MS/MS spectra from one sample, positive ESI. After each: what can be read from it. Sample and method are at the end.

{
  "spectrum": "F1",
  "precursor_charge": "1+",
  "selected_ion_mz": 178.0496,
  "peak_list": [[178.049, 100, "C9H8NO3+ precursor"], [136.039, 35, "C7H6NO2+ (C2H2O lost)"], [150.053, 10], [119.049, 9, "C8H7O+ (CHNO2 lost)"], [156.031, 6], [109.035, 5], [108.044, 5, "C6H6NO+ (C3H2O2 lost)"], [133.093, 5], [149.010, 3], [137.023, 3, "C7H5O3+ (C2H3N lost)"], [91.054, 3, "C7H7+ (C2HNO3 lost)"], [95.014, 2]]
}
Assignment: Composition C9H8NO3+; not identified further. (p = 0.99). tR 125 s.
Structure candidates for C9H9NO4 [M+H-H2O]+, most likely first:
N-Acetyl Mesalazine, CC(=O)Nc1ccc(O)c(C(=O)O)c1, p=30%
not listed, p=70%

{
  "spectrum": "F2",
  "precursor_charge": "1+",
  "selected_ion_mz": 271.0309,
  "peak_list": [[156.011, 100, "C6H6NO2S+ (piece *S(=O)(=O)c1ccc(N)cc1)"], [271.031, 41, "C9H11N4O2S2+ precursor"], [108.045, 14, "C6H6NO+ (C3H5N3OS2 lost)"], [92.050, 13, "C6H6N+ (piece *c1ccc(N)cc1)"], [157.016, 6], [116.028, 5, "C3H6N3S+ (C6H5NO2S lost)"], [110.058, 2], [158.012, 2], [120.055, 1], [109.043, 1]]
}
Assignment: C9H10N4O2S2, seen as [M+H]+. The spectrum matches sulfamethizole, Cc1nnc(NS(=O)(=O)c2ccc(N)cc2)s1 (MSI level 2). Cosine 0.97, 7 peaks. tR 150 s.

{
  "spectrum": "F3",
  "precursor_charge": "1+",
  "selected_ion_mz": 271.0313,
  "peak_list": [[156.011, 100, "C6H6NO2S+ (piece *S(=O)(=O)c1ccc(N)cc1)"], [271.031, 49, "C9H11N4O2S2+ precursor"], [108.044, 17, "C6H6NO+ (C3H5N3OS2 lost)"], [92.050, 15, "C6H6N+ (piece *c1ccc(N)cc1)"], [157.013, 8], [116.027, 5, "C3H6N3S+ (C6H5NO2S lost)"], [158.006, 2], [93.054, 2], [110.060, 1], [109.049, 1]]
}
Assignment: Level 2: sulfamethizole | C9H10N4O2S2 | [M+H]+ | Cc1nnc(NS(=O)(=O)c2ccc(N)cc2)s1. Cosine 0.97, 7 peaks. tR 151 s.

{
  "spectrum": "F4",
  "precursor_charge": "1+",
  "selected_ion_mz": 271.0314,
  "peak_list": [[156.011, 100, "C6H6NO2S+ (piece *S(=O)(=O)c1ccc(N)cc1)"], [271.032, 47, "C9H11N4O2S2+ precursor"], [108.045, 17, "C6H6NO+ (C3H5N3OS2 lost)"], [92.050, 13, "C6H6N+ (piece *c1ccc(N)cc1)"], [157.014, 7], [116.027, 4, "C3H6N3S+ (C6H5NO2S lost)"], [158.008, 2], [109.048, 1], [120.056, 1], [110.060, 1]]
}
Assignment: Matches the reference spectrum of sulfamethizole. Formula C9H10N4O2S2, ion [M+H]+, structure Cc1nnc(NS(=O)(=O)c2ccc(N)cc2)s1. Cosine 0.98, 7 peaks. tR 152 s.

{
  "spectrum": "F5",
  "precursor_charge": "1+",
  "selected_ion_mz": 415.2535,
  "peak_list": [[133.086, 100], [415.254, 99, "C18H39O10+ precursor"], [89.060, 93, "C4H9O2+ (piece *CCOCCO)"], [177.112, 49], [221.137, 14, "C10H21O5+ (piece *CCOCCOCCOCCOCCO)"], [371.228, 9, "C16H35O9+ (C2H4O lost)"], [327.202, 8, "C14H31O8+ (piece *OCCOCCOCCOCCOCCOCCOCCO)"], [134.089, 7], [265.165, 6, "C12H25O6+ (piece *CCOCCOCCOCCOCCOCCO)"], [87.045, 5, "C4H7O2+"], [178.116, 5], [90.064, 4], [283.172, 3], [107.070, 3, "C4H11O3+ (piece *OCCOCCO)"], [239.151, 3], [131.069, 2, "C6H11O3+"], [175.097, 2, "C8H15O4+"], [309.190, 2, "C14H29O7+ (piece *CCOCCOCCOCCOCCOCCOCCO)"], [353.218, 2, "C16H33O8+ (piece *CCOCCOCCOCCOCCOCCOCCOCCO)"], [328.208, 1], [117.090, 1], [222.142, 1], [135.095, 1]]
}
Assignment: [M+H]+ of Nonaethylene glycol (C18H38O10); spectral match. C(COCCOCCOCCOCCOCCO)OCCOCCOCCO. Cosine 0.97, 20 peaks. tR 157 s.

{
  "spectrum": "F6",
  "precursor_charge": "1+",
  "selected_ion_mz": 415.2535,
  "peak_list": [[133.086, 100], [415.254, 97, "C18H39O10+ precursor"], [89.060, 95, "C4H9O2+ (piece *CCOCCO)"], [177.112, 54], [221.138, 16, "C10H21O5+ (piece *CCOCCOCCOCCOCCO)"], [371.227, 8, "C16H35O9+ (C2H4O lost)"], [134.090, 6], [327.201, 6, "C14H31O8+ (piece *OCCOCCOCCOCCOCCOCCOCCO)"], [265.164, 5, "C12H25O6+ (piece *CCOCCOCCOCCOCCOCCO)"], [87.045, 4, "C4H7O2+"], [90.063, 4], [283.175, 4, "C12H27O7+ (piece *OCCOCCOCCOCCOCCOCCO)"], [178.115, 3], [309.188, 3], [239.147, 3, "C10H23O6+ (piece *OCCOCCOCCOCCOCCO)"], [131.069, 3, "C6H11O3+"], [107.070, 2, "C4H11O3+ (piece *OCCOCCO)"], [175.097, 2, "C8H15O4+"], [195.123, 2, "C8H19O5+ (piece *OCCOCCOCCOCCO)"], [91.074, 1], [372.233, 1], [222.139, 1]]
}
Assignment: Level 2: Nonaethylene glycol | C18H38O10 | [M+H]+ | OCCOCCOCCOCCOCCOCCOCCOCCOCCO. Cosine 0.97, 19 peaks. tR 158 s.

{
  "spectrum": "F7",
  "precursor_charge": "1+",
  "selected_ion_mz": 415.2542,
  "peak_list": [[133.085, 100], [415.253, 99, "C18H39O10+ precursor"], [89.060, 98, "C4H9O2+ (piece *CCOCCO)"], [177.112, 59], [221.139, 15, "C10H21O5+ (piece *CCOCCOCCOCCOCCO)"], [371.223, 11], [327.201, 9, "C14H31O8+ (piece *OCCOCCOCCOCCOCCOCCOCCO)"], [90.062, 6], [131.071, 5, "C6H11O3+"], [87.045, 5, "C4H7O2+"], [134.087, 5], [265.166, 4, "C12H25O6+ (piece *CCOCCOCCOCCOCCOCCO)"], [283.173, 4], [178.115, 4], [372.230, 3], [239.149, 3, "C10H23O6+ (piece *OCCOCCOCCOCCOCCO)"], [222.142, 2], [107.070, 2, "C4H11O3+ (piece *OCCOCCO)"], [309.187, 2], [179.114, 2], [284.197, 1], [161.114, 1], [175.095, 1]]
}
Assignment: [M+H]+ of Nonaethylene glycol (C18H38O10); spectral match. OCCOCCOCCOCCOCCOCCOCCOCCOCCO. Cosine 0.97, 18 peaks. tR 160 s.

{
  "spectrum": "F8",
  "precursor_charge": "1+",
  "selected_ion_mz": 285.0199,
  "peak_list": [[156.011, 100, "C6H6NO2S+ (C4H4ClN3 lost)"], [285.020, 52, "C10H10ClN4O2S+ precursor"], [108.044, 26, "C6H6NO+ (C4H4ClN3OS lost)"], [92.050, 17, "C6H6N+ (C4H4ClN3O2S lost)"], [157.012, 5], [158.015, 4], [130.018, 3], [123.114, 2], [110.059, 2], [109.048, 2], [188.058, 2], [120.058, 2], [182.053, 1], [175.112, 1], [132.014, 1], [78.033, 1], [110.043, 1], [185.973, 1], [221.031, 1], [171.994, 1], [224.884, 1], [270.208, 1]]
}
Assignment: Putatively Sulfachloropyridazine (C10H9ClN4O2S, [M+H]+): Clc1ccc(NS(=O)(=O)c2ccc(N)cc2)nn1 The spectrum does not separate it from Sulfaclozine (Nc1ccc(S(=O)(=O)Nc2cncc(Cl)n2)cc1). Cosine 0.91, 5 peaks. tR 169 s.

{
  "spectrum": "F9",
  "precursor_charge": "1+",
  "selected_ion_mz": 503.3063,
  "peak_list": [[133.086, 100], [503.306, 90, "C22H47O12+ precursor"], [89.060, 69, "C4H9O2+ (piece *CCOCCO)"], [177.112, 56], [221.138, 19, "C10H21O5+ (piece *CCOCCOCCOCCOCCO)"], [265.164, 9, "C12H25O6+ (piece *CCOCCOCCOCCOCCOCCO)"], [459.281, 7, "C20H43O11+ (C2H4O lost)"], [134.089, 7], [175.096, 5, "C8H15O4+"], [309.190, 5], [178.115, 5], [415.253, 5], [131.070, 5, "C6H11O3+"], [327.201, 4, "C14H31O8+ (piece *OCCOCCOCCOCCOCCOCCOCCO)"], [87.045, 4, "C4H7O2+"], [283.175, 4, "C12H27O7+ (piece *OCCOCCOCCOCCOCCOCCO)"], [353.217, 3], [371.226, 3], [90.063, 3], [239.148, 3, "C10H23O6+ (piece *OCCOCCOCCOCCOCCO)"], [460.283, 2], [107.070, 2, "C4H11O3+ (piece *OCCOCCO)"], [222.141, 2], [219.122, 2], [397.242, 2], [485.296, 1], [266.168, 1], [416.256, 1]]
}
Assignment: [M+H]+, C22H46O12, OCCOCCOCCOCCOCCOCCOCCOCCOCCOCCOCCO, undecaethylene glycol [level 2]. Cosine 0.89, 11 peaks. tR 170 s.

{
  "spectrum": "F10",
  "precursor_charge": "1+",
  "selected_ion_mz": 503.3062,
  "peak_list": [[133.085, 100], [503.306, 96, "C22H47O12+ precursor"], [89.060, 75, "C4H9O2+ (piece *CCOCCO)"], [177.112, 66], [221.137, 19, "C10H21O5+ (piece *CCOCCOCCOCCOCCO)"], [265.164, 10, "C12H25O6+ (piece *CCOCCOCCOCCOCCOCCO)"], [459.279, 7], [134.089, 7], [131.070, 7, "C6H11O3+"], [309.189, 6], [178.115, 6], [283.176, 5], [87.045, 5, "C4H7O2+"], [371.227, 5], [353.216, 4], [415.254, 4], [327.201, 4, "C14H31O8+ (piece *OCCOCCOCCOCCOCCOCCOCCO)"], [175.096, 4, "C8H15O4+"], [239.147, 3, "C10H23O6+ (piece *OCCOCCOCCOCCOCCO)"], [90.063, 3], [107.070, 3, "C4H11O3+ (piece *OCCOCCO)"], [460.280, 2], [219.122, 2], [222.140, 2], [397.240, 2], [179.123, 1], [416.255, 1], [485.296, 1], [117.089, 1], [223.150, 1], [266.166, 1]]
}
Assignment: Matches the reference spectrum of undecaethylene glycol. Formula C22H46O12, ion [M+H]+, structure OCCOCCOCCOCCOCCOCCOCCOCCOCCOCCOCCO. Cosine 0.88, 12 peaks. tR 170 s.

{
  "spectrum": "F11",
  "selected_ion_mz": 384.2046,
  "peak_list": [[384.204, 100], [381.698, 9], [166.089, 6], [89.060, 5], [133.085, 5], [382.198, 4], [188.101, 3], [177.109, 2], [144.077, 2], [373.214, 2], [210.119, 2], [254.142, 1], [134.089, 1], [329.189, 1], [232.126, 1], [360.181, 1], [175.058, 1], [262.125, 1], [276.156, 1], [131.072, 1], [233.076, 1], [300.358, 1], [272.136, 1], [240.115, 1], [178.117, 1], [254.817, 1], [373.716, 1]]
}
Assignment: Unassigned. tR 191 s.

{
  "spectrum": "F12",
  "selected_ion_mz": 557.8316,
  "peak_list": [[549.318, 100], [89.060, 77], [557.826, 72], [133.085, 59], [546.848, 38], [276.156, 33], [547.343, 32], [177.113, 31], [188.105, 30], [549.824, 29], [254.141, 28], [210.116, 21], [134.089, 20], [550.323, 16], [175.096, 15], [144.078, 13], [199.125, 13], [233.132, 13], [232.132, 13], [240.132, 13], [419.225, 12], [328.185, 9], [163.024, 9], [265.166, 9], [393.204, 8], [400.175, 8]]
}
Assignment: Unassigned. tR 212 s.

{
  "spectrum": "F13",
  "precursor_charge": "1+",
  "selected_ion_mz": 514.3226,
  "peak_list": [[215.127, 100, "C11H19O4+"], [514.322, 48, "C23H48NO11+ precursor"], [479.284, 28, "C23H43O10+ (H2O + NH3 lost)"], [497.294, 23, "C23H45O11+ (NH3 lost)"], [259.155, 14, "C16H21NO2+•"], [216.128, 13], [188.102, 12], [133.085, 11], [303.179, 10], [89.059, 10, "C4H9O2+"], [498.299, 9], [391.232, 9], [480.298, 8], [511.277, 7], [511.614, 6], [177.117, 6], [210.117, 6], [166.090, 5], [511.944, 5], [134.087, 4], [241.152, 4], [221.141, 3], [197.117, 3], [221.114, 3], [347.204, 3], [144.078, 3], [265.165, 3], [207.053, 3], [254.150, 3], [367.730, 3], [125.096, 3], [221.788, 3], [263.158, 3], [276.150, 3], [280.150, 3], [503.265, 2]]
}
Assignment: Ion C23H48NO11+, likely [M+NH4]+ of C23H44O11; structure open. (p = 0.93). tR 228 s.
Structure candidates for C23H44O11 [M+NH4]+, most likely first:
O=C(O)CCCCCCCC(=O)OCCOCCOCCOCCOCCOCCOCCO (in silico), p=20%
not listed, p=80%

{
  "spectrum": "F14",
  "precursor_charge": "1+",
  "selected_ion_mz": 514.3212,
  "peak_list": [[215.127, 100, "C11H19O4+"], [514.323, 30, "C23H48NO11+ precursor"], [479.286, 29, "C23H43O10+ (H2O + NH3 lost)"], [89.060, 23, "C4H9O2+"], [133.086, 17], [497.297, 17, "C23H45O11+ (NH3 lost)"], [177.112, 16], [216.130, 12], [303.175, 9], [155.100, 7], [197.115, 7], [221.139, 6, "C10H21O5+"], [347.205, 6], [124.082, 5], [144.078, 5], [102.066, 5], [511.609, 5], [498.304, 4], [188.106, 4], [348.210, 4], [481.303, 4], [166.088, 3], [210.119, 3], [259.153, 3], [146.095, 3], [327.193, 3], [254.145, 3], [243.154, 3], [260.156, 3], [178.115, 3], [217.140, 3], [276.154, 3], [265.164, 3], [480.288, 3], [87.045, 3], [125.097, 2]]
}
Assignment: Ion C23H48NO11+, likely [M+NH4]+ of C23H44O11; structure open. (p = 0.92). tR 229 s.
Structure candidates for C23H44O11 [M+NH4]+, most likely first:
O=C(O)CCCCCCCC(=O)OCCOCCOCCOCCOCCOCCOCCO (in silico), p=20%
not listed, p=80%

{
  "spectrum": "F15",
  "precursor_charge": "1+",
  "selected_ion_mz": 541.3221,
  "peak_list": [[215.128, 100, "C11H19O4+"], [523.307, 24, "C25H47O11+ (H2O lost)"], [133.086, 21], [303.180, 15, "C15H27O6+"], [259.153, 14, "C13H23O5+"], [89.060, 13, "C4H9O2+"], [177.112, 12], [221.141, 12], [541.321, 12, "C25H49O12+ precursor"], [216.129, 11], [347.205, 10, "C17H31O7+ (C8H18O5 lost)"], [524.317, 8], [479.288, 6], [125.096, 6, "C8H13O+"], [144.076, 6], [435.254, 6], [232.130, 6], [197.114, 5], [276.160, 5], [188.105, 5], [199.128, 4], [391.231, 4, "C19H35O8+ (C6H14O4 lost)"], [155.100, 4], [124.082, 4], [285.162, 3], [260.162, 3], [198.120, 3], [331.193, 3], [117.094, 3], [139.053, 3], [304.191, 3], [327.144, 2], [178.111, 2], [243.153, 2], [392.240, 2], [81.058, 2]]
}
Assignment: Ion C25H49O12+, likely [M+H]+ of C25H48O12; structure open. (p = 0.94). tR 231 s.
Structure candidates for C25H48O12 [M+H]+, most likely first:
O=C(O)CCCCCCCC(=O)OCCOCCOCCOCCOCCOCCOCCOCCO (in silico), p=19%
not listed, p=81%

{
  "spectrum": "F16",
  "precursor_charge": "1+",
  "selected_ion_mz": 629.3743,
  "peak_list": [[215.127, 100, "C11H19O4+"], [611.363, 23, "C29H55O13+ (H2O lost)"], [303.178, 11, "C15H27O6+"], [133.086, 11], [216.134, 10], [612.369, 10], [259.155, 9], [89.060, 7, "C4H9O2+"], [177.113, 7], [629.371, 6, "C29H57O14+ precursor"], [347.202, 6], [613.384, 5], [391.234, 5, "C19H35O8+"], [304.188, 5], [567.330, 4], [217.133, 4], [189.121, 3], [529.326, 3], [479.290, 3], [523.318, 3], [125.097, 3], [260.156, 3], [239.148, 3], [285.159, 3], [265.162, 2], [131.071, 2], [197.113, 2], [609.330, 2], [153.090, 2], [530.343, 2], [459.277, 2], [584.998, 2], [124.081, 2], [281.040, 2], [618.320, 2], [221.137, 2]]
}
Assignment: Ion C29H57O14+, likely [M+H]+ of C29H56O14; structure open. (p = 0.97). tR 236 s.
Structure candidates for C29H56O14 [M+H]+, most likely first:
O=C(O)CCCCCCCC(=O)OCCOCCOCCOCCOCCOCCOCCOCCOCCOCCO (in silico), p=20%
not listed, p=80%

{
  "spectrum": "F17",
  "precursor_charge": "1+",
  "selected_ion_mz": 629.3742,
  "peak_list": [[215.127, 100, "C11H19O4+"], [133.086, 17], [216.131, 16], [347.207, 15, "C17H31O7+"], [259.154, 13, "C13H23O5+"], [611.363, 13, "C29H55O13+ (H2O lost)"], [629.383, 12], [89.061, 12], [612.372, 7], [177.114, 5], [391.228, 5], [197.118, 5, "C11H17O3+"], [303.178, 5, "C15H27O6+"], [523.314, 4], [623.364, 4], [97.103, 4], [435.260, 4], [304.190, 3], [567.350, 3], [260.157, 3], [613.377, 3], [549.358, 3], [621.702, 3], [221.136, 3], [540.721, 3], [394.451, 2], [437.247, 2], [186.136, 2], [616.698, 2], [147.097, 2], [627.726, 2], [144.075, 2], [261.167, 2], [347.160, 2], [241.140, 2], [475.793, 2]]
}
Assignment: Ion C29H57O14+, likely [M+H]+ of C29H56O14; structure open. (p = 0.97). tR 237 s.
Structure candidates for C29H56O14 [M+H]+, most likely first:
O=C(O)CCCCCCCC(=O)OCCOCCOCCOCCOCCOCCOCCOCCOCCOCCO (in silico), p=20%
not listed, p=80%

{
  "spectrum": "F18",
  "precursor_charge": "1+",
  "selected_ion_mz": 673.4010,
  "peak_list": [[215.128, 100, "C11H19O4+"], [655.391, 21, "C31H59O14+ (H2O lost)"], [216.131, 19], [673.401, 18, "C31H61O15+ precursor"], [133.086, 17], [259.152, 16], [89.060, 10, "C4H9O2+"], [303.177, 9], [347.204, 7, "C17H31O7+"], [197.116, 7, "C11H17O3+"], [656.389, 6], [479.286, 5, "C23H43O10+ (C8H18O5 lost)"], [243.147, 5], [177.112, 4], [670.895, 4], [117.098, 4], [265.154, 4], [164.865, 3], [436.276, 3], [657.397, 3], [327.198, 3], [671.189, 3], [80.950, 3], [523.329, 3], [97.104, 3], [151.113, 3], [405.074, 3], [514.599, 3], [663.354, 3], [102.066, 3], [230.094, 2], [219.041, 2], [374.215, 2], [179.108, 2], [215.068, 2], [488.659, 2]]
}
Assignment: Ion C31H61O15+, likely [M+H]+ of C31H60O15; structure open. (p = 0.94). tR 238 s.
Structure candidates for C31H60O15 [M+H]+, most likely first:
O=C(O)CCCCCCCC(=O)OCCOCCOCCOCCOCCOCCOCCOCCOCCOCCOCCO (in silico), p=22%
not listed, p=78%

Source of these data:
Organism or sample type: Homo sapiens
Mass spectrometer: maXis
Study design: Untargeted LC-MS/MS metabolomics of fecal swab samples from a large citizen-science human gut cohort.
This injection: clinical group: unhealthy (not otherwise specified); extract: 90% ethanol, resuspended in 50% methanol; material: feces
Project: AmericanGut3K dataset
Accession: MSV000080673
